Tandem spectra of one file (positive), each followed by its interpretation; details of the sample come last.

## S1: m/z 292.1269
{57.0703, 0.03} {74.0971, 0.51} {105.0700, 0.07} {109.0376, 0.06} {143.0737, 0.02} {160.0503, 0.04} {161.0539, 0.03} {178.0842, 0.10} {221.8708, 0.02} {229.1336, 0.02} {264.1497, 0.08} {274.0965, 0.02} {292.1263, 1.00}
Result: Composition C12H19N3NaO4+; not identified further. Another ion of the same compound would help confirm this. Retention 119 s.
Fragment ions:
57.0703 C4H9+
74.0971 C4H12N+
105.0700 C8H9+
109.0376 C3H6N2NaO+
160.0503 C8H6N3O+
161.0539 C3H10N2NaO4+
178.0842 C8H13NNaO2+
292.1263 precursor

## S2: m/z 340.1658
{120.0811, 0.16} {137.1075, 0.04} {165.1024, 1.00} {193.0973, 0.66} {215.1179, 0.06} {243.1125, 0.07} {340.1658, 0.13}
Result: Composition C19H22N3O3+; not identified further. Class: Carboxylic acids and derivatives. Retention 130 s.
Fragment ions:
120.0811 C8H10N+
165.1024 C9H13N2O+
193.0973 C10H13N2O2+
215.1179 C13H15N2O+
243.1125 C14H15N2O2+ (loss of C5H7NO)
340.1658 precursor

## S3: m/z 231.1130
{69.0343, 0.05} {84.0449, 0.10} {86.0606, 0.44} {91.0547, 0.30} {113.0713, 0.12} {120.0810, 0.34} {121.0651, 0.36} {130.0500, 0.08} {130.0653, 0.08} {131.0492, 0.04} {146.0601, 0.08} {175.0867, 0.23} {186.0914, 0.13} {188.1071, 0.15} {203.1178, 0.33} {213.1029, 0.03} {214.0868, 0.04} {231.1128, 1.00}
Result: Composition C13H15N2O2+; not identified further. Retention 122 s.
Fragment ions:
69.0343 C4H5O+
84.0449 C4H6NO+
86.0606 C4H8NO+
91.0547 C7H7+
113.0713 C5H9N2O+
120.0810 C8H10N+
121.0651 C8H9O+
130.0653 C9H8N+
131.0492 C9H7O+
146.0601 C9H8NO+ (loss of C4H7NO)
175.0867 C10H11N2O+ (loss of C3H4O)
186.0914 C12H12NO+ (loss of CH3NO)
188.1071 C12H14NO+ (loss of HNCO)
203.1178 C12H15N2O+ (loss of CO)
213.1029 C13H13N2O+ (loss of H2O)
214.0868 C13H12NO2+ (loss of NH3)
231.1128 precursor

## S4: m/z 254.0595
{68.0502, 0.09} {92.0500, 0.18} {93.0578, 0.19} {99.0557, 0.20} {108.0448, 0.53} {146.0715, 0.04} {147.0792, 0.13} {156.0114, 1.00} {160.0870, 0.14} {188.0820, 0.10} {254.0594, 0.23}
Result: C10H12N3O3S+; most likely C10H11N3O3S as [M+H]+. No structure assigned. Class: Benzene and substituted derivatives. Retention 127 s.
Fragment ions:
68.0502 C4H6N+
92.0500 C6H6N+
93.0578 C6H7N+•
99.0557 C4H7N2O+
108.0448 C6H6NO+
147.0792 C8H9N3+•
156.0114 C6H6NO2S+ (loss of C4H6N2O)
160.0870 C9H10N3+ (loss of CH2O3S)
188.0820 C10H10N3O+ (loss of H2O2S)
254.0594 precursor

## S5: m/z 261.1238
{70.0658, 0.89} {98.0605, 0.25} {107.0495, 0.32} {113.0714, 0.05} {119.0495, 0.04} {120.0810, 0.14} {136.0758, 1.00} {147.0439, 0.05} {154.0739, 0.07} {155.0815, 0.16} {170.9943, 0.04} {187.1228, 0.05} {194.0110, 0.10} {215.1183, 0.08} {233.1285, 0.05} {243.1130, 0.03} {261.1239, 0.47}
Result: Level 2: cyclo(tyrosyl-prolyl) | C14H16N2O3 | [M+H]+ | O=C1C(Cc2ccc(O)cc2)N=C(O)C2CCCN12. (Organic acids and derivatives / Carboxylic acids and derivatives). Retention 128 s.
Fragment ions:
70.0658 C4H8N+ pyrrolinium (proline/pyrrolidine immonium)
98.0605 C5H8NO+
107.0495 C7H7O+ hydroxybenzyl
113.0714 C5H9N2O+
119.0495 C8H7O+
136.0758 C8H10NO+ tyrosine immonium
147.0439 C9H7O2+
155.0815 C7H11N2O2+ (piece *C1N=C(O)C2CCCN2C1=O)
233.1285 C13H17N2O2+ (loss of CO)
261.1239 precursor

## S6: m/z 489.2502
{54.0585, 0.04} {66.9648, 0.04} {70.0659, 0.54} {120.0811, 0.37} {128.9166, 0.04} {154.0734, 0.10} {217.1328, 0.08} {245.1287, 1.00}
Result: Composition C28H33N4O4+; not identified further. Class: Carboxylic acids and derivatives. Retention 114 s.
Fragment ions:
70.0659 C4H8N+
120.0811 C8H10N+
154.0734 C7H10N2O2+•
245.1287 C14H17N2O2+

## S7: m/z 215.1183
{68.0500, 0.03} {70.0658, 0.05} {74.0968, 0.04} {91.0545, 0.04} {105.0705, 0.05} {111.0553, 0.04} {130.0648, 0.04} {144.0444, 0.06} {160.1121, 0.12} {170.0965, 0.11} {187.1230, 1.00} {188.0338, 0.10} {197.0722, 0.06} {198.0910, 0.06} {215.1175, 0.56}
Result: Composition C13H15N2O+; not identified further. Possibly formed in the source. Retention 132 s.
Fragment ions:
70.0658 C4H8N+
105.0705 C8H9+
111.0553 C5H7N2O+
144.0444 C9H6NO+ (loss of C4H9N)
160.1121 C11H14N+ (loss of C2HNO)
170.0965 C12H12N+ (loss of CH3NO)
187.1230 C12H15N2+ (loss of CO)
198.0910 C13H12NO+ (loss of NH3)
215.1175 precursor

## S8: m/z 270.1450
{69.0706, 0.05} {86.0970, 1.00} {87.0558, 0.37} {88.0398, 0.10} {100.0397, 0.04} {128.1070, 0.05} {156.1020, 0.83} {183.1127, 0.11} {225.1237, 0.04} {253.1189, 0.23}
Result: Composition C12H20N3O4+; not identified further. Class: Carboxylic acids and derivatives. Retention 123 s.
Fragment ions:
69.0706 C5H9+
86.0970 C5H12N+
87.0558 C3H7N2O+
88.0398 C3H6NO2+
128.1070 C7H14NO+
156.1020 C8H14NO2+
183.1127 C9H15N2O2+ (loss of C3H5NO2)
253.1189 C12H17N2O4+ (loss of NH3)

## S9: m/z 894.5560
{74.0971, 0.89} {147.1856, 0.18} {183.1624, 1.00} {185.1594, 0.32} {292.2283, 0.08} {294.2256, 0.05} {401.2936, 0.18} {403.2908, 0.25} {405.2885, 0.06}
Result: No annotation. Retention 129 s.

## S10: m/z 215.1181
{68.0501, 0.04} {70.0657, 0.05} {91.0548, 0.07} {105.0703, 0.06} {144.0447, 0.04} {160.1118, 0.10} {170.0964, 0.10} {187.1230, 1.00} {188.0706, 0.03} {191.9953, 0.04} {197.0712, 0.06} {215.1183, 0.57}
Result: Composition C13H15N2O+; not identified further. Retention 127 s.
Fragment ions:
70.0657 C4H8N+
91.0548 C7H7+
105.0703 C8H9+
144.0447 C9H6NO+ (loss of C4H9N)
160.1118 C11H14N+ (loss of C2HNO)
170.0964 C12H12N+ (loss of CH3NO)
187.1230 C12H15N2+ (loss of CO)
215.1183 precursor

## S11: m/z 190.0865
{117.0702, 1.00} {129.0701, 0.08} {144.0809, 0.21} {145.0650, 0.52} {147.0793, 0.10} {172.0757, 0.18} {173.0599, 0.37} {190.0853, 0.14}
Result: C11H12NO2+; most likely C11H11NO2 as [M+H]+. No structure assigned. Retention 128 s.
Fragment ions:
117.0702 C9H9+ (loss of C2H3NO2)
129.0701 C10H9+ (loss of CH3NO2)
144.0809 C10H10N+ (loss of CH2O2)
145.0650 C10H9O+ (loss of CH3NO)
172.0757 C11H10NO+ (loss of H2O)
173.0599 C11H9O2+ (loss of NH3)
190.0853 precursor

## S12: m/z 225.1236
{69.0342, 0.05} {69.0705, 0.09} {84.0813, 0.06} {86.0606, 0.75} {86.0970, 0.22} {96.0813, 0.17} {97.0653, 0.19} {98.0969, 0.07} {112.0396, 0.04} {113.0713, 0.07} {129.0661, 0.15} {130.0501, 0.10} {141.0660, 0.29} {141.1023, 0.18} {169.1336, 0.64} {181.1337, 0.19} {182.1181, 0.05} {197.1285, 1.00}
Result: Composition C11H17N2O3+; not identified further. Retention 126 s.
Fragment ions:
69.0342 C4H5O+
69.0705 C5H9+
84.0813 C5H10N+
86.0606 C4H8NO+
86.0970 C5H12N+
96.0813 C6H10N+
97.0653 C6H9O+
98.0969 C6H12N+
112.0396 C5H6NO2+
113.0713 C5H9N2O+
129.0661 C5H9N2O2+ (loss of C6H8O)
130.0501 C5H8NO3+ (loss of C6H9N)
141.0660 C6H9N2O2+ (loss of C5H8O)
141.1023 C7H13N2O+ (loss of C4H4O2)
169.1336 C9H17N2O+ (loss of C2O2)
181.1337 C10H17N2O+ (loss of CO2)
182.1181 C10H16NO2+ (loss of HNCO)
197.1285 C10H17N2O2+ (loss of CO)

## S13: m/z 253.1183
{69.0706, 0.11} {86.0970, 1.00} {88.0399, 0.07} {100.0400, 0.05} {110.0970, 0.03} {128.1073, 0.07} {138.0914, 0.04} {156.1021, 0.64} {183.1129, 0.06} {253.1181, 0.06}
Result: Composition C12H17N2O4+; not identified further. Retention 117 s.
Fragment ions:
69.0706 C5H9+
86.0970 C5H12N+
88.0399 C3H6NO2+
100.0400 C4H6NO2+
128.1073 C7H14NO+
156.1021 C8H14NO2+ (loss of C4H3NO2)
183.1129 C9H15N2O2+ (loss of C3H2O2)
253.1181 precursor

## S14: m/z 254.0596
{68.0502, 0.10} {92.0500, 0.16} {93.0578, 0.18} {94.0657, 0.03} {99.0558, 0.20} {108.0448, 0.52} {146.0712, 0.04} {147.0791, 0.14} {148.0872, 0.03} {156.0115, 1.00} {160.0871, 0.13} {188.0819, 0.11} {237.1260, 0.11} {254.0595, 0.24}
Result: C10H12N3O3S+; most likely C10H11N3O3S as [M+H]+. No structure assigned. Class: Benzene and substituted derivatives. Retention 132 s.
Fragment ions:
68.0502 C4H6N+
92.0500 C6H6N+
93.0578 C6H7N+•
99.0558 C4H7N2O+
108.0448 C6H6NO+
146.0712 C8H8N3+
147.0791 C8H9N3+•
156.0115 C6H6NO2S+ (loss of C4H6N2O)
160.0871 C9H10N3+ (loss of CH2O3S)
188.0819 C10H10N3O+ (loss of H2O2S)
254.0595 precursor

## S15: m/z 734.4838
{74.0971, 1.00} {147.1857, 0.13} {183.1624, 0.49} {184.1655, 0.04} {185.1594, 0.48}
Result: No annotation. Retention 137 s.

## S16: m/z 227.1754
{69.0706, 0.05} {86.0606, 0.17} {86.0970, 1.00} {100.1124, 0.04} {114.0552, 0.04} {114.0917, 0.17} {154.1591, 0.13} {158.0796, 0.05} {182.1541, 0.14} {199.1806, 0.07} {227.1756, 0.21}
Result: Composition C12H23N2O2+; not identified further. Retention 128 s.
Fragment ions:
69.0706 C5H9+
86.0606 C4H8NO+
86.0970 C5H12N+
100.1124 C6H14N+
114.0552 C5H8NO2+
114.0917 C6H12NO+
154.1591 C10H20N+ (loss of C2H3NO2)
182.1541 C11H20NO+ (loss of CH3NO)
199.1806 C11H23N2O+ (loss of CO)
227.1756 precursor

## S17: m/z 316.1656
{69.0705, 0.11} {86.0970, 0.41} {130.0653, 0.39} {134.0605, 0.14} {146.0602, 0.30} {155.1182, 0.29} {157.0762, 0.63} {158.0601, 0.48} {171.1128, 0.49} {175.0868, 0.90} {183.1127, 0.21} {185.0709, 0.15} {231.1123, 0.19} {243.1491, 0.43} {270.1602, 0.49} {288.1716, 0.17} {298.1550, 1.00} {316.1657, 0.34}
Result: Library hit: CC(C)CC1NC(=O)C2CC3(O)c4ccccc4NC3N2C1=O; C17H21N3O3; [M+H]+. A positional isomer or stereoisomer could give the same spectrum. Retention 123 s.
Fragment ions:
86.0970 C5H12N+
130.0653 C9H8N+
134.0605 C8H8NO+
146.0602 C9H8NO+
155.1182 C8H15N2O+
157.0762 C10H9N2+
158.0601 C10H8NO+
171.1128 C8H15N2O2+
175.0868 C10H11N2O+
183.1127 C9H15N2O2+
185.0709 C11H9N2O+
243.1491 C15H19N2O+ (loss of C2H3NO2)
270.1602 C16H20N3O+ (loss of CH2O2)
288.1716 C16H22N3O2+ (loss of CO)
298.1550 C17H20N3O2+ (loss of H2O)
316.1657 precursor

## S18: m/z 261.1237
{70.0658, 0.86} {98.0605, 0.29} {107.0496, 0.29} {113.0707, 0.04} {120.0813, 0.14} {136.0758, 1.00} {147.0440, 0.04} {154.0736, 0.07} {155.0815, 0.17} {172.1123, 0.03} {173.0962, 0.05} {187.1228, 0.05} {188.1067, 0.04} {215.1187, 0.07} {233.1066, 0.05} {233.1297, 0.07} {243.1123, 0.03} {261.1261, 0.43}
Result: [M+H]+, C14H16N2O3, O=C1C(Cc2ccc(O)cc2)N=C(O)C2CCCN12, cyclo(tyrosyl-prolyl) [level 2]. Belongs to Carboxylic acids and derivatives. Retention 133 s.
Fragment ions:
70.0658 C4H8N+ pyrrolinium (proline/pyrrolidine immonium)
98.0605 C5H8NO+
107.0496 C7H7O+ hydroxybenzyl
113.0707 C5H9N2O+
136.0758 C8H10NO+ tyrosine immonium
147.0440 C9H7O2+
155.0815 C7H11N2O2+ (piece *C1N=C(O)C2CCCN2C1=O)
188.1067 C12H14NO+ (loss of C2H3NO2)
233.1297 C13H17N2O2+ (loss of CO)
261.1261 precursor

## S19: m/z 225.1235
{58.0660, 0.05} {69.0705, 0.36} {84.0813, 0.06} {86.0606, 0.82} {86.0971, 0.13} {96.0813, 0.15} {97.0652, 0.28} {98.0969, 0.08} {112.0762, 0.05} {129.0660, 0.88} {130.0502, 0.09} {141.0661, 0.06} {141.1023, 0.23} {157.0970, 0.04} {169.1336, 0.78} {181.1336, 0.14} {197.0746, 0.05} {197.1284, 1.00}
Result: Composition C11H17N2O3+; not identified further. Retention 119 s.
Fragment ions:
58.0660 C3H8N+
69.0705 C5H9+
84.0813 C5H10N+
86.0606 C4H8NO+
86.0971 C5H12N+
96.0813 C6H10N+
97.0652 C6H9O+
98.0969 C6H12N+
112.0762 C6H10NO+
129.0660 C5H9N2O2+ (loss of C6H8O)
130.0502 C5H8NO3+ (loss of C6H9N)
141.0661 C6H9N2O2+ (loss of C5H8O)
141.1023 C7H13N2O+ (loss of C4H4O2)
157.0970 C7H13N2O2+ (loss of C4H4O)
169.1336 C9H17N2O+ (loss of C2O2)
181.1336 C10H17N2O+ (loss of CO2)
197.1284 C10H17N2O2+ (loss of CO)

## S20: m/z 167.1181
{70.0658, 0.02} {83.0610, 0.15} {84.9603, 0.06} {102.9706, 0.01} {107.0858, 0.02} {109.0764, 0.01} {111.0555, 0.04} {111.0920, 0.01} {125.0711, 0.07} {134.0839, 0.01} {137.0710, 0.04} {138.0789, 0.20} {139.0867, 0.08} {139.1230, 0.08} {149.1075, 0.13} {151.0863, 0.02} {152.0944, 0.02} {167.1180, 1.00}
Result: C9H15N2O+; most likely C9H14N2O as [M+H]+. No structure assigned. Retention 132 s.
Possible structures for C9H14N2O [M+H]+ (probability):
CCC(C)c1nccnc1OC: 25%
CCC(C)c1cnc(C)c(O)n1 (in silico): 3%
CCC(C)c1ncc(C)[nH]c1=O (in silico): 3%
other: 69%
Fragment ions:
70.0658 C4H8N+ (loss of C5H7NO)
83.0610 C4H7N2+ (loss of C5H8O)
107.0858 C8H11+ (loss of CH4N2O)
109.0764 C6H9N2+ (loss of C3H6O)
111.0555 C5H7N2O+ (loss of C4H8)
111.0920 C6H11N2+ (loss of C3H4O)
125.0711 C6H9N2O+ (loss of C3H6)
137.0710 C7H9N2O+ (loss of C2H6)
138.0789 C7H10N2O+•
139.0867 C7H11N2O+ (loss of C2H4)
139.1230 C8H15N2+ (loss of CO)
149.1075 C9H13N2+ (loss of H2O)
151.0863 C8H11N2O+ (loss of CH4)
167.1180 precursor

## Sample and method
Source: Bacillus subtilis
Treatment: sulfadimethoxine
Dataset: ChemProp2-Xenobiotic Metabolism
Keywords: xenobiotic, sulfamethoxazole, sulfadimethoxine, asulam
